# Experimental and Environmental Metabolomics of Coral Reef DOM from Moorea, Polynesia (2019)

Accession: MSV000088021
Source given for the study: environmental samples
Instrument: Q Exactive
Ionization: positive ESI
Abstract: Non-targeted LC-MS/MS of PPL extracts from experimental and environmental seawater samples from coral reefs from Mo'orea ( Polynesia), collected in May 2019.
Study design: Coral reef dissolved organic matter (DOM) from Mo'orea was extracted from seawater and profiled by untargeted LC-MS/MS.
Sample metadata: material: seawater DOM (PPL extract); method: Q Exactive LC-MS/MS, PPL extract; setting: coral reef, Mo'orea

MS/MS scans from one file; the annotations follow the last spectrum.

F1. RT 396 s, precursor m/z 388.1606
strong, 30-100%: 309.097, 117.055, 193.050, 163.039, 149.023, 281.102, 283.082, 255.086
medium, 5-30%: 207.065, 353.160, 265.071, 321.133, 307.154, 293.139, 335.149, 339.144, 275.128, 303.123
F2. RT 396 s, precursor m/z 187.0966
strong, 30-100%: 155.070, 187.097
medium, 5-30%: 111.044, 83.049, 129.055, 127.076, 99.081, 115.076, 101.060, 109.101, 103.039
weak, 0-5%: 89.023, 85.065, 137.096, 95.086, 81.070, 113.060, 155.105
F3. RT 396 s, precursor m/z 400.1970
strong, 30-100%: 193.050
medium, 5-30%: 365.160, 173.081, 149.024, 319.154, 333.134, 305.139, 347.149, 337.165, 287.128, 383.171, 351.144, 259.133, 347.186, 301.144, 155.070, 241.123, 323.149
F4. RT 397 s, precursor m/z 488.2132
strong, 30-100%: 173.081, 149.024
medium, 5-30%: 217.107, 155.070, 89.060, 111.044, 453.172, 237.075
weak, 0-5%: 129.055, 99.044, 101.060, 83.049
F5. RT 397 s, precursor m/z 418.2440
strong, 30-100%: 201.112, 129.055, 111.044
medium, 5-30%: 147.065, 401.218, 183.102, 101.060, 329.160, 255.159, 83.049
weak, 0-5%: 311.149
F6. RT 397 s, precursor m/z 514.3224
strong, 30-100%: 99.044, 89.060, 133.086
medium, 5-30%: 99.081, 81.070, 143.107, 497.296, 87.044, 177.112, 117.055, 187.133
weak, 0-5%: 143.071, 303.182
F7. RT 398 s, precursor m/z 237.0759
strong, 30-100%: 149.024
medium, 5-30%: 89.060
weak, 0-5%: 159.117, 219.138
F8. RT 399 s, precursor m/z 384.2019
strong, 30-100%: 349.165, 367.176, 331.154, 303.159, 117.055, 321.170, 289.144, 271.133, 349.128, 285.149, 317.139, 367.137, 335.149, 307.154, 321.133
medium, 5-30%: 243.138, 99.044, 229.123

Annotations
F1 (388.1606): Likely formula C17H22O9 ([M+NH4]+, ion C17H26NO9+). Likely class: Benzene and substituted derivatives. Estimated probability 0.99.
Fragment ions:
  m/z 117.055 C5H9O3+
  m/z 149.023 C8H5O3+
  m/z 163.039 C9H7O3+
  m/z 193.050 C10H9O4+ (C7H17NO5 lost)
  m/z 207.065 C11H11O4+ (C6H15NO5 lost)
  m/z 255.086 C12H15O6+ (C5H11NO3 lost)
  m/z 275.128 C16H19O4+ (CH7NO5 lost)
  m/z 281.102 C14H17O6+ (C3H9NO3 lost)
  m/z 283.082 C13H15O7+ (C4H11NO2 lost)
  m/z 293.139 C16H21O5+ (CH5NO4 lost)
  m/z 309.097 C15H17O7+ (C2H9NO2 lost)
F2 (187.0966): Composition C9H15O4+; not identified further. Estimated probability 0.99.
Fragment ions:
  m/z 83.049 C5H7O+ (C4H8O3 lost)
  m/z 85.065 C5H9O+ (C4H6O3 lost)
  m/z 89.023 C3H5O3+ (C6H10O lost)
  m/z 95.086 C7H11+ (C2H4O4 lost)
  m/z 99.081 C6H11O+ (C3H4O3 lost)
  m/z 101.060 C5H9O2+ (C4H6O2 lost)
  m/z 103.039 C4H7O3+ (C5H8O lost)
  m/z 109.101 C8H13+ (CH2O4 lost)
  m/z 111.044 C6H7O2+ (C3H8O2 lost)
  m/z 115.076 C6H11O2+ (C3H4O2 lost)
  m/z 127.076 C7H11O2+ (C2H4O2 lost)
  m/z 129.055 C6H9O3+ (C3H6O lost)
  m/z 155.070 C8H11O3+ (CH4O lost)
  m/z 187.097 C9H15O4+ (precursor)
F3 (400.1970): Likely formula C19H26O8 ([M+NH4]+, ion C19H30NO8+).
Fragment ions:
  m/z 149.024 C8H5O3+
  m/z 155.070 C8H11O3+
  m/z 173.081 C8H13O4+
  m/z 193.050 C10H9O4+
  m/z 241.123 C16H17O2+ (C3H13NO6 lost)
  m/z 259.133 C16H19O3+ (C3H11NO5 lost)
  m/z 287.128 C17H19O4+ (C2H11NO4 lost)
  m/z 301.144 C18H21O4+ (CH9NO4 lost)
  m/z 305.139 C17H21O5+ (C2H9NO3 lost)
  m/z 319.154 C18H23O5+ (CH7NO3 lost)
  m/z 323.149 C17H23O6+ (C2H7NO2 lost)
  m/z 333.134 C18H21O6+ (CH9NO2 lost)
  m/z 337.165 C18H25O6+ (CH5NO2 lost)
  m/z 347.149 C19H23O6+ (2 H2O + NH3 lost)
  m/z 351.144 C18H23O7+ (CH7NO lost)
  m/z 365.160 C19H25O7+ (H2O + NH3 lost)
  m/z 383.171 C19H27O8+ (NH3 lost)
F4 (488.2132): Likely formula C22H30O11 ([M+NH4]+, ion C22H34NO11+). Likely class: Carboxylic acids and derivatives.
Fragment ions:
  m/z 89.060 C4H9O2+
  m/z 99.044 C5H7O2+
  m/z 111.044 C6H7O2+
  m/z 129.055 C6H9O3+
  m/z 149.024 C8H5O3+
  m/z 155.070 C8H11O3+
  m/z 173.081 C8H13O4+
  m/z 217.107 C10H17O5+
  m/z 237.075 C12H13O5+
F5 (418.2440): [M+NH4]+ of C20H32O8. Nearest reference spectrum (AA-BD)2 cylic, O=C1CCCCC(=O)OCCCCOC(=O)CCCCC(=O)OCCCCO1; the fit is partial, so an isomer is as likely.
Fragment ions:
  m/z 83.049 C5H7O+
  m/z 101.060 C5H9O2+
  m/z 111.044 C6H7O2+
  m/z 129.055 C6H9O3+
  m/z 147.065 C6H11O4+
  m/z 183.102 C10H15O3+
  m/z 201.112 C10H17O4+
  m/z 255.159 C14H23O4+ (C6H13NO4 lost)
  m/z 401.218 C20H33O8+ (NH3 lost)
F6 (514.3224): Likely formula C23H44O11 ([M+NH4]+, ion C23H48NO11+).
Fragment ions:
  m/z 81.070 C6H9+
  m/z 87.044 C4H7O2+
  m/z 89.060 C4H9O2+
  m/z 99.044 C5H7O2+
  m/z 99.081 C6H11O+
  m/z 117.055 C5H9O3+
  m/z 133.086 C6H13O3+
  m/z 143.107 C8H15O2+
  m/z 177.112 C8H17O4+
  m/z 187.133 C10H19O3+
  m/z 497.296 C23H45O11+ (NH3 lost)
F7 (237.0759): Composition C12H13O5+; not identified further.
Fragment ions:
  m/z 89.060 C4H9O2+ (C8H4O3 lost)
  m/z 149.024 C8H5O3+ (C4H8O2 lost)
F8 (384.2019): Likely formula C19H26O7 ([M+NH4]+, ion C19H30NO7+). Estimated probability 0.96.
Fragment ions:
  m/z 99.044 C5H7O2+
  m/z 117.055 C5H9O3+
  m/z 243.138 C16H19O2+ (C3H11NO5 lost)
  m/z 271.133 C17H19O3+ (C2H11NO4 lost)
  m/z 285.149 C18H21O3+ (CH9NO4 lost)
  m/z 289.144 C17H21O4+ (C2H9NO3 lost)
  m/z 303.159 C18H23O4+ (CH7NO3 lost)
  m/z 307.154 C17H23O5+ (C2H7NO2 lost)
  m/z 317.139 C18H21O5+ (CH9NO2 lost)
  m/z 321.133 C17H21O6+ (C2H9NO lost)
  m/z 321.170 C18H25O5+ (CH5NO2 lost)
  m/z 331.154 C19H23O5+ (2 H2O + NH3 lost)
  m/z 335.149 C18H23O6+ (CH7NO lost)
  m/z 349.165 C19H25O6+ (H2O + NH3 lost)
  m/z 367.176 C19H27O7+ (NH3 lost)
